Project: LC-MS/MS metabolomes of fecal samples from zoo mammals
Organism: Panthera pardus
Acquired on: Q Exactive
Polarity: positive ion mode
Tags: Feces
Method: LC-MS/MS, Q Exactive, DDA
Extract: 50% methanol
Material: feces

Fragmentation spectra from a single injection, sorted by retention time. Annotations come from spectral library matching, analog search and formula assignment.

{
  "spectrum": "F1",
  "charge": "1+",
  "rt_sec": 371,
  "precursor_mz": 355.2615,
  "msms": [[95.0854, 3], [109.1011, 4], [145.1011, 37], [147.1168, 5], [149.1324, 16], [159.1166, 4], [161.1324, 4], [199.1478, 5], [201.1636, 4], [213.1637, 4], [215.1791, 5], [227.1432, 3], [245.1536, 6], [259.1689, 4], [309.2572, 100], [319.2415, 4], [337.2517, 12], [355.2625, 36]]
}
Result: Composition C24H35O2+; not identified further. Likely class: Steroids and steroid derivatives. Possibly formed in the source. (p = 1.00).
Peak assignments: m/z 145.1011 C11H13+ | m/z 147.1168 C11H15+ | m/z 149.1324 C11H17+ | m/z 159.1166 C12H15+ | m/z 199.1478 C15H19+ | m/z 213.1637 C16H21+ | m/z 215.1791 C16H23+ | m/z 245.1536 C16H21O2+ | m/z 259.1689 C17H23O2+ | m/z 309.2572 C23H33+ | m/z 319.2415 C24H31+ | m/z 337.2517 C24H33O+ | m/z 355.2625 C24H35O2+ precursor

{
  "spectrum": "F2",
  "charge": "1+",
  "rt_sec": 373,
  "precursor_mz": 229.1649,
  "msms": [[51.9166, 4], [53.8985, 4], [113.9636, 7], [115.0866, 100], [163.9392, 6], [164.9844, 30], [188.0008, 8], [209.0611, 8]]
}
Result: Composition C10H21N4O2+; not identified further. (p = 0.99).
Peak assignments: m/z 115.0866 C5H11N2O+

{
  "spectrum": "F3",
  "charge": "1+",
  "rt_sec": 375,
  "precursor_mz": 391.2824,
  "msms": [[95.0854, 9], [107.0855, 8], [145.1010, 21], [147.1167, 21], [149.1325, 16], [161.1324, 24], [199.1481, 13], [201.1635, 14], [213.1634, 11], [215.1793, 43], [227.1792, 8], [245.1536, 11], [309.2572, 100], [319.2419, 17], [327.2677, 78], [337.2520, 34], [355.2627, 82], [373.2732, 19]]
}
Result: C24H38O4, seen as [M+H]+. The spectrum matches 12-Ketolithocholic acid, CC(CCC(=O)O)C1CCC2C3CCC4CC(O)CCC4(C)C3CC(=O)C12C (MSI level 2). Stereochemistry is not determined. (Lipids and lipid-like molecules / Steroids and steroid derivatives).
Peak assignments: m/z 95.0854 C7H11+ | m/z 107.0855 C8H11+ | m/z 145.1010 C11H13+ | m/z 147.1167 C11H15+ | m/z 149.1325 C11H17+ | m/z 161.1324 C12H17+ | m/z 199.1481 C15H19+ | m/z 201.1635 C15H21+ | m/z 213.1634 C16H21+ | m/z 215.1793 C16H23+ | m/z 227.1792 C17H23+ | m/z 245.1536 C16H21O2+ | m/z 309.2572 C23H33+ | m/z 319.2419 C24H31+ | m/z 327.2677 C23H35O+ | m/z 337.2520 C24H33O+ | m/z 355.2627 C24H35O2+ | m/z 373.2732 C24H37O3+

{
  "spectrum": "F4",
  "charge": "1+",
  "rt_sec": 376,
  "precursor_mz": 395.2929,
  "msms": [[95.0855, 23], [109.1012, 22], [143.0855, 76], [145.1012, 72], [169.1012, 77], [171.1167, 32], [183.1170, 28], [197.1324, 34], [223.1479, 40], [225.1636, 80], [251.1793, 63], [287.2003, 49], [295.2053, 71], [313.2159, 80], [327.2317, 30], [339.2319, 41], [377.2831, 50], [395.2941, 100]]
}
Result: Composition C27H39O2+; not identified further. Likely class: Steroids and steroid derivatives. (p = 0.99).
Peak assignments: m/z 95.0855 C7H11+ | m/z 109.1012 C8H13+ | m/z 143.0855 C11H11+ | m/z 145.1012 C11H13+ | m/z 169.1012 C13H13+ | m/z 171.1167 C13H15+ | m/z 183.1170 C14H15+ | m/z 197.1324 C15H17+ | m/z 223.1479 C17H19+ | m/z 225.1636 C17H21+ | m/z 251.1793 C19H23+ | m/z 287.2003 C19H27O2+ | m/z 295.2053 C21H27O+ | m/z 313.2159 C21H29O2+ | m/z 327.2317 C22H31O2+ | m/z 339.2319 C23H31O2+ | m/z 377.2831 C27H37O+ | m/z 395.2941 C27H39O2+ precursor

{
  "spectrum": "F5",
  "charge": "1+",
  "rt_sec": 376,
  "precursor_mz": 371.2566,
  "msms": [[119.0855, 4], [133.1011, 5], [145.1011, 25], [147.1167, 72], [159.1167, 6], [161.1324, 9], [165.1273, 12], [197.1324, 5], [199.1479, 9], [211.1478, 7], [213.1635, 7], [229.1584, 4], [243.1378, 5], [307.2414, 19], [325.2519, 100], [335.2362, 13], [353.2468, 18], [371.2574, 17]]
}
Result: Composition C24H35O3+; not identified further. Likely class: Steroids and steroid derivatives. Possibly formed in the source. (p = 1.00).
Peak assignments: m/z 119.0855 C9H11+ | m/z 133.1011 C10H13+ | m/z 145.1011 C11H13+ | m/z 147.1167 C11H15+ | m/z 159.1167 C12H15+ | m/z 161.1324 C12H17+ | m/z 165.1273 C11H17O+ | m/z 197.1324 C15H17+ | m/z 199.1479 C15H19+ | m/z 211.1478 C16H19+ | m/z 213.1635 C16H21+ | m/z 243.1378 C16H19O2+ | m/z 307.2414 C23H31+ | m/z 325.2519 C23H33O+ | m/z 335.2362 C24H31O+ | m/z 353.2468 C24H33O2+ | m/z 371.2574 C24H35O3+ precursor

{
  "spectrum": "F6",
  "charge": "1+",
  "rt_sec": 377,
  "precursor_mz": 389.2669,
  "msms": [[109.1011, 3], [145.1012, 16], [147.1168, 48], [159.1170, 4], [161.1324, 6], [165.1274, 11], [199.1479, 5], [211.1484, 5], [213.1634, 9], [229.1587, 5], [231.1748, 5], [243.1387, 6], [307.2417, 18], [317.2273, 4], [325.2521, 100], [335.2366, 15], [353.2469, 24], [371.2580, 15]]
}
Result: Composition C24H37O4+; not identified further. Likely class: Steroids and steroid derivatives. (p = 1.00).
Peak assignments: m/z 145.1012 C11H13+ | m/z 147.1168 C11H15+ | m/z 159.1170 C12H15+ | m/z 161.1324 C12H17+ | m/z 165.1274 C11H17O+ | m/z 199.1479 C15H19+ | m/z 211.1484 C16H19+ | m/z 213.1634 C16H21+ | m/z 229.1587 C16H21O+ | m/z 231.1748 C16H23O+ | m/z 243.1387 C16H19O2+ | m/z 307.2417 C23H31+ | m/z 325.2521 C23H33O+ | m/z 335.2366 C24H31O+ | m/z 353.2469 C24H33O2+ | m/z 371.2580 C24H35O3+

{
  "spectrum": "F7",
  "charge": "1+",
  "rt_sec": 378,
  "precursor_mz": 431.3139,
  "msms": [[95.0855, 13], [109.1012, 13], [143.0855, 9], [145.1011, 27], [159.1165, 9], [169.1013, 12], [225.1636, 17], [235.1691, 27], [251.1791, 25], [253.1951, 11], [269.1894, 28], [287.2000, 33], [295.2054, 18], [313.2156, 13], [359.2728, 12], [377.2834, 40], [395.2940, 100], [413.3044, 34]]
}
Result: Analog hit: 1beta-Hydroxycholic acid | CC(CCC(=O)O)C1CCC2C3C(O)CC4CC(O)CC(O)C4(C)C3CC(O)C12C | [M+H-2H2O]+ | delta +42.0470 | +C3H6. That gives C27H43O4+. The scaffold is a hypothesis.
Peak assignments: m/z 143.0855 C11H11+ | m/z 145.1011 C11H13+ | m/z 159.1165 C12H15+ | m/z 169.1013 C13H13+ | m/z 225.1636 C17H21+ | m/z 253.1951 C19H25+ | m/z 269.1894 C19H25O+ | m/z 287.2000 C19H27O2+ | m/z 313.2156 C21H29O2+ | m/z 359.2728 C27H35+ | m/z 377.2834 C27H37O+ | m/z 395.2940 C27H39O2+ | m/z 413.3044 C27H41O3+

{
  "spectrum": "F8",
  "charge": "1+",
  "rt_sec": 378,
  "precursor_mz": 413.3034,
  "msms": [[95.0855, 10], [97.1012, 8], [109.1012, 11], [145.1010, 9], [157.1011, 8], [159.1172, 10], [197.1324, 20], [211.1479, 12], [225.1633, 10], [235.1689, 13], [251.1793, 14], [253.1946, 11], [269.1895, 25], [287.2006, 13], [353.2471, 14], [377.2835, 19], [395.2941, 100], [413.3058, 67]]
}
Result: Composition C27H41O3+; not identified further. Likely class: Steroids and steroid derivatives. (p = 1.00).
Peak assignments: m/z 95.0855 C7H11+ | m/z 97.1012 C7H13+ | m/z 109.1012 C8H13+ | m/z 145.1010 C11H13+ | m/z 157.1011 C12H13+ | m/z 159.1172 C12H15+ | m/z 197.1324 C15H17+ | m/z 211.1479 C16H19+ | m/z 225.1633 C17H21+ | m/z 235.1689 C15H23O2+ | m/z 251.1793 C19H23+ | m/z 253.1946 C19H25+ | m/z 269.1895 C19H25O+ | m/z 287.2006 C19H27O2+ | m/z 353.2471 C24H33O2+ | m/z 377.2835 C27H37O+ | m/z 395.2941 C27H39O2+ | m/z 413.3058 C27H41O3+ precursor

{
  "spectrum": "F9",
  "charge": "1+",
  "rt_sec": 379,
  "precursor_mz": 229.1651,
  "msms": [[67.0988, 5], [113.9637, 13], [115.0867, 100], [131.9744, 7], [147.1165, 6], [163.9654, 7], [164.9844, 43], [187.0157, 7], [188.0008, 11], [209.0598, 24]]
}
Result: Composition C10H21N4O2+; not identified further. (p = 0.99).
Peak assignments: m/z 115.0867 C5H11N2O+

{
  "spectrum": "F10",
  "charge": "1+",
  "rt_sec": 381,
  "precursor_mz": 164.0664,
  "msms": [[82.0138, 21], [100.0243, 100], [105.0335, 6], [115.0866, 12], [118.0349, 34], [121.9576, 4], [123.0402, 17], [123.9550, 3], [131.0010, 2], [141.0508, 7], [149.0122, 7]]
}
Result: No confident match or formula.

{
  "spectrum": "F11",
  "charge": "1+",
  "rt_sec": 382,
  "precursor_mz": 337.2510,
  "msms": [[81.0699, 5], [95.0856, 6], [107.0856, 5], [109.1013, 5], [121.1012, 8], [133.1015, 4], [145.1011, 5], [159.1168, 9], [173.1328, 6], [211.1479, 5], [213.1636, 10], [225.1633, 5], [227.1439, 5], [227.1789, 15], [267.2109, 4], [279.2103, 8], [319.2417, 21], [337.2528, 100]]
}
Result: Composition C24H33O+; not identified further. Possibly formed in the source. (p = 0.99).
Peak assignments: m/z 81.0699 C6H9+ | m/z 95.0856 C7H11+ | m/z 107.0856 C8H11+ | m/z 109.1013 C8H13+ | m/z 121.1012 C9H13+ | m/z 133.1015 C10H13+ | m/z 145.1011 C11H13+ | m/z 159.1168 C12H15+ | m/z 173.1328 C13H17+ | m/z 211.1479 C16H19+ | m/z 213.1636 C16H21+ | m/z 225.1633 C17H21+ | m/z 227.1439 C16H19O+ | m/z 227.1789 C17H23+ | m/z 267.2109 C20H27+ | m/z 279.2103 C21H27+ | m/z 319.2417 C24H31+ | m/z 337.2528 C24H33O+ precursor

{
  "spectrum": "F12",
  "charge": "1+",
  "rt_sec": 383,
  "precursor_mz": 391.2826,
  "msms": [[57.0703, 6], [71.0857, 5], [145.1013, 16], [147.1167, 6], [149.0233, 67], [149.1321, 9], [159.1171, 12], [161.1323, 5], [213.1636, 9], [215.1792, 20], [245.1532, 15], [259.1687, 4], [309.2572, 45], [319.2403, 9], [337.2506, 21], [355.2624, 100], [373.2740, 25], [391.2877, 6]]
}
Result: C24H38O4, seen as [M+H]+. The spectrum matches 12-Ketolithocholic acid, CC(CCC(=O)O)C1CCC2C3CCC4CC(O)CCC4(C)C3CC(=O)C12C (MSI level 2). No standard was run, so an isomer is possible. Class: Lipids and lipid-like molecules > Steroids and steroid derivatives.
Peak assignments: m/z 145.1013 C11H13+ | m/z 147.1167 C11H15+ | m/z 149.0233 C8H5O3+ | m/z 149.1321 C11H17+ | m/z 159.1171 C12H15+ | m/z 161.1323 C12H17+ | m/z 213.1636 C16H21+ | m/z 215.1792 C16H23+ | m/z 245.1532 C16H21O2+ | m/z 259.1687 C17H23O2+ | m/z 309.2572 C23H33+ | m/z 355.2624 C24H35O2+ | m/z 373.2740 C24H37O3+ | m/z 391.2877 C24H39O4+ precursor

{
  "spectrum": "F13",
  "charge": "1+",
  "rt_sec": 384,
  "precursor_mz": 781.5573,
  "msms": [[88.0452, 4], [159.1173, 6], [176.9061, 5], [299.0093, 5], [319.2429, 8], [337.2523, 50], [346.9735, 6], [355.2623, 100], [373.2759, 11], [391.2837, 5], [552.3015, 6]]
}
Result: Composition C48H77O8+; not identified further. Likely class: Steroids and steroid derivatives. (p = 1.00).
Peak assignments: m/z 159.1173 C12H15+ | m/z 319.2429 C24H31+ | m/z 337.2523 C24H33O+ | m/z 355.2623 C24H35O2+ | m/z 391.2837 C24H39O4+
Structure candidates for C24H38O4 [2M+H]+, most likely first: 12alpha-hydroxy-3-oxo-5beta-cholan-24-oate, CC(CCC(=O)O)C1CCC2C3CCC4CC(=O)CCC4(C)C3CC(O)C12C, p=30% | 7alpha-hydroxy-3-oxo-5beta-cholan-24-oate, CC(CCC(=O)O)C1CCC2C3C(O)CC4CC(=O)CCC4(C)C3CCC12C, p=21% | 6beta-Hydroxy-3-oxo-5beta-cholan-24-oic Acid, CC(CCC(=O)O)C1CCC2C3CC(O)C4CC(=O)CCC4(C)C3CCC12C, p=5% | something else, p=44%

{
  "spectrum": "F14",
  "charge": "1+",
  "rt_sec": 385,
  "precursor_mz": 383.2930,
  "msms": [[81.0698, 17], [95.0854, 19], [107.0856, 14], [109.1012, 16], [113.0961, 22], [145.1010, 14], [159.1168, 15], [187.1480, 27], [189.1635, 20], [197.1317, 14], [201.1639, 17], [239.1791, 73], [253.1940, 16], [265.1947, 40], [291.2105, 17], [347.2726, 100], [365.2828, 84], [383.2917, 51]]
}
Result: No annotation.

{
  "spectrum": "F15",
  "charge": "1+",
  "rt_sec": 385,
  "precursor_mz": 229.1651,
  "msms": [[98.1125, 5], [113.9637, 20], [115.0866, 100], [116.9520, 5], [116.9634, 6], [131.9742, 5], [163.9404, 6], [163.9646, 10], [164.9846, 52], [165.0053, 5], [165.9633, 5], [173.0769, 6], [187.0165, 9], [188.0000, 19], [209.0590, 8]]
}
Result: Composition C10H21N4O2+; not identified further. (p = 0.99).
Peak assignments: m/z 115.0866 C5H11N2O+

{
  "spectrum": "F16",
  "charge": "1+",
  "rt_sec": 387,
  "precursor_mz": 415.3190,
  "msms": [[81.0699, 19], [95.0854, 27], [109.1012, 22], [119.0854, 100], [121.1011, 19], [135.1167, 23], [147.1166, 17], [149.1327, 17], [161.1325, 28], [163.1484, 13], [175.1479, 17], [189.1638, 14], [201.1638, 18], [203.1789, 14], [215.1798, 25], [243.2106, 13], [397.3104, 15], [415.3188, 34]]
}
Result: Composition C27H43O3+; not identified further. Likely class: Steroids and steroid derivatives. (p = 1.00).
Peak assignments: m/z 81.0699 C6H9+ | m/z 95.0854 C7H11+ | m/z 109.1012 C8H13+ | m/z 119.0854 C9H11+ | m/z 121.1011 C9H13+ | m/z 135.1167 C10H15+ | m/z 147.1166 C11H15+ | m/z 149.1327 C11H17+ | m/z 161.1325 C12H17+ | m/z 163.1484 C12H19+ | m/z 175.1479 C13H19+ | m/z 189.1638 C14H21+ | m/z 201.1638 C15H21+ | m/z 203.1789 C15H23+ | m/z 215.1798 C16H23+ | m/z 243.2106 C18H27+ | m/z 397.3104 C27H41O2+ | m/z 415.3188 C27H43O3+ precursor

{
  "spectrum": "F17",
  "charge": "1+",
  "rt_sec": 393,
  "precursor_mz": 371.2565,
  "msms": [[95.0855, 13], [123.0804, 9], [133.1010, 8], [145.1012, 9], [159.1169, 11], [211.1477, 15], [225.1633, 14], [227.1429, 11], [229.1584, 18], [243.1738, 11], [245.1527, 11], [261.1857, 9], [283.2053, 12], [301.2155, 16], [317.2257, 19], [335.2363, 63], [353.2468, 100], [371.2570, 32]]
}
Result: Composition C24H35O3+; not identified further. Likely class: Steroids and steroid derivatives. (p = 1.00).
Peak assignments: m/z 95.0855 C7H11+ | m/z 123.0804 C8H11O+ | m/z 133.1010 C10H13+ | m/z 145.1012 C11H13+ | m/z 159.1169 C12H15+ | m/z 211.1477 C16H19+ | m/z 225.1633 C17H21+ | m/z 227.1429 C16H19O+ | m/z 229.1584 C16H21O+ | m/z 243.1738 C17H23O+ | m/z 245.1527 C16H21O2+ | m/z 261.1857 C17H25O2+ | m/z 283.2053 C20H27O+ | m/z 301.2155 C20H29O2+ | m/z 317.2257 C24H29+ | m/z 335.2363 C24H31O+ | m/z 353.2468 C24H33O2+ | m/z 371.2570 C24H35O3+ precursor

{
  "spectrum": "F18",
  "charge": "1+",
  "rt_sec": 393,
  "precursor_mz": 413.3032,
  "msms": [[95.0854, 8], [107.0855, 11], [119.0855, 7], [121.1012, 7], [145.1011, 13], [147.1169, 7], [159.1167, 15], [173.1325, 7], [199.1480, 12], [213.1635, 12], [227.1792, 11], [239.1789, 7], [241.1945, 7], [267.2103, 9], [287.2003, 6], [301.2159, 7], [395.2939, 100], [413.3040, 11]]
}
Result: Level 3: related to the [M+H-2H2O]+ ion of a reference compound, CC(CCCC(CO)C(=O)O)C1CCC2C3C(O)CC4CC(O)CCC4(C)C3CC(O)C12C, with -H2O (-18.0106 Da). That gives C27H41O3+. Treat the relationship as a lead only.
Peak assignments: m/z 95.0854 C7H11+ | m/z 107.0855 C8H11+ | m/z 119.0855 C9H11+ | m/z 121.1012 C9H13+ | m/z 145.1011 C11H13+ | m/z 147.1169 C11H15+ | m/z 159.1167 C12H15+ | m/z 173.1325 C13H17+ | m/z 199.1480 C15H19+ | m/z 213.1635 C16H21+ | m/z 227.1792 C17H23+ | m/z 239.1789 C18H23+ | m/z 241.1945 C18H25+ | m/z 287.2003 C19H27O2+ | m/z 301.2159 C20H29O2+ | m/z 395.2939 C27H39O2+ | m/z 413.3040 C27H41O3+ precursor

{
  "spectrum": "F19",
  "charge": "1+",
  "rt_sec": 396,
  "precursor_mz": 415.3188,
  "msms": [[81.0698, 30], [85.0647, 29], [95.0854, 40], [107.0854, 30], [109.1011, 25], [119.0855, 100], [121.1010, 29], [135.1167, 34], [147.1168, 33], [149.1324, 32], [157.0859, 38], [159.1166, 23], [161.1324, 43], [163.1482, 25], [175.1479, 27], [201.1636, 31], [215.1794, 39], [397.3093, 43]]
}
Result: Ion C27H43O3+, likely [M+H-2H2O]+ of C27H46O5; structure open. Likely class: Steroids and steroid derivatives. (p = 0.84).
Peak assignments: m/z 81.0698 C6H9+ | m/z 85.0647 C5H9O+ | m/z 95.0854 C7H11+ | m/z 107.0854 C8H11+ | m/z 109.1011 C8H13+ | m/z 119.0855 C9H11+ | m/z 121.1010 C9H13+ | m/z 135.1167 C10H15+ | m/z 147.1168 C11H15+ | m/z 149.1324 C11H17+ | m/z 157.0859 C8H13O3+ | m/z 159.1166 C12H15+ | m/z 161.1324 C12H17+ | m/z 163.1482 C12H19+ | m/z 175.1479 C13H19+ | m/z 201.1636 C15H21+ | m/z 215.1794 C16H23+ | m/z 397.3093 C27H41O2+
Structure candidates for C27H46O5 [M+H-2H2O]+, most likely first: 3alpha,7alpha,24-trihydroxy-5beta-cholestan-26-oic acid, CC(CCC(O)C(C)C(=O)O)C1CCC2C3C(O)CC4CC(O)CCC4(C)C3CCC12C, p=48% | CC(CCC(O)C(C)C(=O)O)C1CCC2C3CC(O)C4CC(O)CCC4(C)C3CCC12C, p=10% | 3alpha,12alpha,24R-Trihydroxy-5beta-cholestan-26-oic acid, CC(CCC(O)C(C)C(=O)O)C1CCC2C3CCC4CC(O)CCC4(C)C3CC(O)C12C, p=3% | something else, p=39%

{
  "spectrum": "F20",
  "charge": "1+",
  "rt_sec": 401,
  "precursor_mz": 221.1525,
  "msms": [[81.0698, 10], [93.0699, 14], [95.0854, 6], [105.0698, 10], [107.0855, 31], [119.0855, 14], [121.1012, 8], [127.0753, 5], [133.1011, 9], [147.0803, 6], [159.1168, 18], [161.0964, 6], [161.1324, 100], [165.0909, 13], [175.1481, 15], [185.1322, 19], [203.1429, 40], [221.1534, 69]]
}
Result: Composition C14H21O2+; not identified further. (p = 1.00).
Peak assignments: m/z 81.0698 C6H9+ | m/z 93.0699 C7H9+ | m/z 95.0854 C7H11+ | m/z 105.0698 C8H9+ | m/z 107.0855 C8H11+ | m/z 119.0855 C9H11+ | m/z 121.1012 C9H13+ | m/z 127.0753 C7H11O2+ | m/z 133.1011 C10H13+ | m/z 147.0803 C10H11O+ | m/z 159.1168 C12H15+ | m/z 161.0964 C11H13O+ | m/z 161.1324 C12H17+ | m/z 165.0909 C10H13O2+ | m/z 175.1481 C13H19+ | m/z 185.1322 C14H17+ | m/z 203.1429 C14H19O+ | m/z 221.1534 C14H21O2+ precursor

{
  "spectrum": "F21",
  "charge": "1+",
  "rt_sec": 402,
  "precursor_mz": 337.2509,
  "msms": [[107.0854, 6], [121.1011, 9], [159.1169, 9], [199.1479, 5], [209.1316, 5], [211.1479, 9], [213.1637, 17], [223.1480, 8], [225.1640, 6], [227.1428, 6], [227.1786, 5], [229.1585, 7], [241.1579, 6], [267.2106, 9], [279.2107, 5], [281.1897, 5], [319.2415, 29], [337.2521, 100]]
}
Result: Composition C24H33O+; not identified further. Possibly formed in the source. (p = 0.99).
Peak assignments: m/z 107.0854 C8H11+ | m/z 121.1011 C9H13+ | m/z 159.1169 C12H15+ | m/z 199.1479 C15H19+ | m/z 209.1316 C16H17+ | m/z 211.1479 C16H19+ | m/z 213.1637 C16H21+ | m/z 223.1480 C17H19+ | m/z 225.1640 C17H21+ | m/z 227.1428 C16H19O+ | m/z 227.1786 C17H23+ | m/z 229.1585 C16H21O+ | m/z 241.1579 C17H21O+ | m/z 267.2106 C20H27+ | m/z 279.2107 C21H27+ | m/z 281.1897 C20H25O+ | m/z 319.2415 C24H31+ | m/z 337.2521 C24H33O+ precursor

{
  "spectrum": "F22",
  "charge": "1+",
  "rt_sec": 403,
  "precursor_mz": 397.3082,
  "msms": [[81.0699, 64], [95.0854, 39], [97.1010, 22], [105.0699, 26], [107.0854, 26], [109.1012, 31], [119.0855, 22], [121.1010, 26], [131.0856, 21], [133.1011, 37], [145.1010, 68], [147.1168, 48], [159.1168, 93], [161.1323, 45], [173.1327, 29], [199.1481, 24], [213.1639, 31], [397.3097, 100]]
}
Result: Composition C27H41O2+; not identified further. Likely class: Steroids and steroid derivatives. Possibly formed in the source. (p = 1.00).
Peak assignments: m/z 81.0699 C6H9+ | m/z 95.0854 C7H11+ | m/z 97.1010 C7H13+ | m/z 105.0699 C8H9+ | m/z 107.0854 C8H11+ | m/z 109.1012 C8H13+ | m/z 119.0855 C9H11+ | m/z 121.1010 C9H13+ | m/z 131.0856 C10H11+ | m/z 133.1011 C10H13+ | m/z 145.1010 C11H13+ | m/z 147.1168 C11H15+ | m/z 159.1168 C12H15+ | m/z 161.1323 C12H17+ | m/z 173.1327 C13H17+ | m/z 199.1481 C15H19+ | m/z 213.1639 C16H21+ | m/z 397.3097 C27H41O2+ precursor

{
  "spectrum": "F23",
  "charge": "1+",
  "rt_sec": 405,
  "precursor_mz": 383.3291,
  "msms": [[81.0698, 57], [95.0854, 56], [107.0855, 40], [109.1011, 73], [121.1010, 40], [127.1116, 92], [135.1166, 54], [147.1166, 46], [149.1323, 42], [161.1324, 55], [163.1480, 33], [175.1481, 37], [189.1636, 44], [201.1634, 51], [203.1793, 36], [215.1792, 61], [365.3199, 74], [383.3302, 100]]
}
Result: Composition C27H43O+; not identified further. Likely class: Steroids and steroid derivatives. (p = 1.00).
Peak assignments: m/z 81.0698 C6H9+ | m/z 95.0854 C7H11+ | m/z 107.0855 C8H11+ | m/z 109.1011 C8H13+ | m/z 121.1010 C9H13+ | m/z 127.1116 C8H15O+ | m/z 135.1166 C10H15+ | m/z 147.1166 C11H15+ | m/z 149.1323 C11H17+ | m/z 161.1324 C12H17+ | m/z 163.1480 C12H19+ | m/z 175.1481 C13H19+ | m/z 189.1636 C14H21+ | m/z 201.1634 C15H21+ | m/z 203.1793 C15H23+ | m/z 215.1792 C16H23+ | m/z 365.3199 C27H41+ | m/z 383.3302 C27H43O+ precursor
Structure candidates for C27H46O3 [M+H-2H2O]+, most likely first: Dihydroxycholesterol, CC(CCCC(C)C1CCC2C3CC=C4CC(O)CCC4(C)C3CCC12C)C(O)O, p=6% | CC(CCCC(C)C1CCC2C3CC=C4CC(O)CCC4(C)C3CCC12C)COO, p=4% | something else, p=90%

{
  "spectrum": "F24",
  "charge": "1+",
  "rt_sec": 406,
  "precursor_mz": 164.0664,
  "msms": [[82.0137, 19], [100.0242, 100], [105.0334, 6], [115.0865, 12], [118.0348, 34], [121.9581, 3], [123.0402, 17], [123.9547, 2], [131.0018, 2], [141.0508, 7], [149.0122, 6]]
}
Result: Not annotated.

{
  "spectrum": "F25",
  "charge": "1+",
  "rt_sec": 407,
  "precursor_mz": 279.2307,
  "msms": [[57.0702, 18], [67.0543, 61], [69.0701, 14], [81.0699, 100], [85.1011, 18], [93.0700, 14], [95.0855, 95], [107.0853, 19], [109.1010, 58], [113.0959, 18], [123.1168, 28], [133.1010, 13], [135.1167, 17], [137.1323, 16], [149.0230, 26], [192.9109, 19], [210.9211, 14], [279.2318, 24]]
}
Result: Composition C18H31O2+; not identified further. Likely class: Fatty Acyls. (p = 1.00).
Peak assignments: m/z 57.0702 C4H9+ | m/z 67.0543 C5H7+ | m/z 69.0701 C5H9+ | m/z 81.0699 C6H9+ | m/z 85.1011 C6H13+ | m/z 93.0700 C7H9+ | m/z 95.0855 C7H11+ | m/z 107.0853 C8H11+ | m/z 109.1010 C8H13+ | m/z 113.0959 C7H13O+ | m/z 123.1168 C9H15+ | m/z 133.1010 C10H13+ | m/z 135.1167 C10H15+ | m/z 137.1323 C10H17+ | m/z 279.2318 C18H31O2+ precursor

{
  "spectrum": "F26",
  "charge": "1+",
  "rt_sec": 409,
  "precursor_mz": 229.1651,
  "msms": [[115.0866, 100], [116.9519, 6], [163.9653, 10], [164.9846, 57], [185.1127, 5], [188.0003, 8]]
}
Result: Composition C10H21N4O2+; not identified further. (p = 0.99).
Peak assignments: m/z 115.0866 C5H11N2O+

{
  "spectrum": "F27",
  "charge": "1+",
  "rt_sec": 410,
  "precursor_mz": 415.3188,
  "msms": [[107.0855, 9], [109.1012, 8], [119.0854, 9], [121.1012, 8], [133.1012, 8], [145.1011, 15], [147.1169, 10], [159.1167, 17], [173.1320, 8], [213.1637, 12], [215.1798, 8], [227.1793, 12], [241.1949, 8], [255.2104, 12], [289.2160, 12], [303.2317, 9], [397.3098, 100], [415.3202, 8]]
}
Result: Neutral formula C27H46O5 ([M+H-2H2O]+); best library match trihydroxycholestanoic acid, SMILES CC(CCCC(C)C1CCC2C3C(O)CC4CC(O)CCC4(C)C3CC(O)C12C)C(=O)O. (Steroids and steroid derivatives).
Peak assignments: m/z 107.0855 C8H11+ | m/z 109.1012 C8H13+ | m/z 119.0854 C9H11+ | m/z 121.1012 C9H13+ | m/z 133.1012 C10H13+ | m/z 145.1011 C11H13+ | m/z 147.1169 C11H15+ | m/z 159.1167 C12H15+ | m/z 173.1320 C13H17+ | m/z 213.1637 C16H21+ | m/z 215.1798 C16H23+ | m/z 227.1793 C17H23+ | m/z 241.1949 C18H25+ | m/z 255.2104 C19H27+ | m/z 289.2160 C19H29O2+ | m/z 303.2317 C20H31O2+ | m/z 397.3098 C27H41O2+ | m/z 415.3202 C27H43O3+ precursor

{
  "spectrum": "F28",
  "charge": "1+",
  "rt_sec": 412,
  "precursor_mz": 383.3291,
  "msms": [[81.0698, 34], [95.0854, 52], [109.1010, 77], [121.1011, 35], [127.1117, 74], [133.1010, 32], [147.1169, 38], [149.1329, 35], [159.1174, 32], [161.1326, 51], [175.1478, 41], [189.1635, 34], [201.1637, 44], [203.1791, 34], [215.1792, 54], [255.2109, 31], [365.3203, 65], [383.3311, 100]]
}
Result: Composition C27H43O+; not identified further. Likely class: Steroids and steroid derivatives. (p = 1.00).
Peak assignments: m/z 81.0698 C6H9+ | m/z 95.0854 C7H11+ | m/z 109.1010 C8H13+ | m/z 121.1011 C9H13+ | m/z 127.1117 C8H15O+ | m/z 133.1010 C10H13+ | m/z 147.1169 C11H15+ | m/z 149.1329 C11H17+ | m/z 159.1174 C12H15+ | m/z 161.1326 C12H17+ | m/z 175.1478 C13H19+ | m/z 189.1635 C14H21+ | m/z 201.1637 C15H21+ | m/z 203.1791 C15H23+ | m/z 215.1792 C16H23+ | m/z 255.2109 C19H27+ | m/z 365.3203 C27H41+ | m/z 383.3311 C27H43O+ precursor
Structure candidates for C27H46O3 [M+H-2H2O]+, most likely first: Dihydroxycholesterol, CC(CCCC(C)C1CCC2C3CC=C4CC(O)CCC4(C)C3CCC12C)C(O)O, p=6% | CC(CCCC(C)C1CCC2C3CC=C4CC(O)CCC4(C)C3CCC12C)COO, p=4% | something else, p=90%

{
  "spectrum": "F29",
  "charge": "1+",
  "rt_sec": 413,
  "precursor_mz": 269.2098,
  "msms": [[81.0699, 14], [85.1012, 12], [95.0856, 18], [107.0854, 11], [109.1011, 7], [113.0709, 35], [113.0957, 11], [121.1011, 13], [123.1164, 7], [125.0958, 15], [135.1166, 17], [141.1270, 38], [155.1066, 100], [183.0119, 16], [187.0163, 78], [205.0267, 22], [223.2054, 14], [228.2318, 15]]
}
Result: Composition C16H29O3+; not identified further. (p = 0.94).
Peak assignments: m/z 81.0699 C6H9+ | m/z 85.1012 C6H13+ | m/z 95.0856 C7H11+ | m/z 107.0854 C8H11+ | m/z 109.1011 C8H13+ | m/z 113.0957 C7H13O+ | m/z 121.1011 C9H13+ | m/z 123.1164 C9H15+ | m/z 125.0958 C8H13O+ | m/z 135.1166 C10H15+ | m/z 141.1270 C9H17O+ | m/z 155.1066 C9H15O2+ | m/z 223.2054 C15H27O+
